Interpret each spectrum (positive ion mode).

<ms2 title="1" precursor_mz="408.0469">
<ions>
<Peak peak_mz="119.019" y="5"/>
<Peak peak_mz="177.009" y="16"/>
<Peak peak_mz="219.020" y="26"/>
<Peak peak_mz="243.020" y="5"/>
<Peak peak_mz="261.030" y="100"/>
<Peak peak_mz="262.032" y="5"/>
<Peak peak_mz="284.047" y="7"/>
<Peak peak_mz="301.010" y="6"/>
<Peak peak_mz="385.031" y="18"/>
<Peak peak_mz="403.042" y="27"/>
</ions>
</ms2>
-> No annotation. CE 27.5.

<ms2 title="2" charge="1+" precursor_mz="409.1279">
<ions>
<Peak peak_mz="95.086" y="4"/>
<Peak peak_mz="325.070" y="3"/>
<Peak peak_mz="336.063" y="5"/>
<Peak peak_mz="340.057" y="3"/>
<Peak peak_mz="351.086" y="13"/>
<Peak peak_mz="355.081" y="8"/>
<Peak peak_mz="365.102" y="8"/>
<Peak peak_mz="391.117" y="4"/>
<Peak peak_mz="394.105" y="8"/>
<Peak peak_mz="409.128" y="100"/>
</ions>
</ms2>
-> Ion formula C23H21O7+; adduct and structure open. Confidence 0.99. CE 27.5.
Peak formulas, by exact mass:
  95.086 C7H11+
  325.070 C18H13O6+
  336.063 C19H12O6+•
  340.057 C18H12O7+•
  351.086 C20H15O6+
  355.081 C19H15O7+
  365.102 C21H17O6+
  391.117 C23H19O6+
  394.105 C22H18O7+•
  409.128 C23H21O7+ (precursor)

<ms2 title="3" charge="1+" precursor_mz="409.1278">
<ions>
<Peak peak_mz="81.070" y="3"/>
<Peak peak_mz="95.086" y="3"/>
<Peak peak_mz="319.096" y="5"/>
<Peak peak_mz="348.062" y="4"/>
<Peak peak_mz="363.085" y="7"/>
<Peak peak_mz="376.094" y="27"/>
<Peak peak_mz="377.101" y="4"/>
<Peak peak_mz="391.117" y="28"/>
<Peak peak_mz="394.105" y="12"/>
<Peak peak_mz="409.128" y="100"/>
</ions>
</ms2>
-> Ion formula C23H21O7+; adduct and structure open. Confidence 0.96. CE 27.5.
Peak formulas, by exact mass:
  81.070 C6H9+
  95.086 C7H11+
  319.096 C20H15O4+
  348.062 C20H12O6+•
  376.094 C22H16O6+•
  377.101 C22H17O6+
  391.117 C23H19O6+
  394.105 C22H18O7+•
  409.128 C23H21O7+ (precursor)

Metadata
Study organism: Ormosia hosiei
Instrument: Q Exactive
Project: Reference metabolome of Ormosia hosiei, several tissues, redundant spectra removed
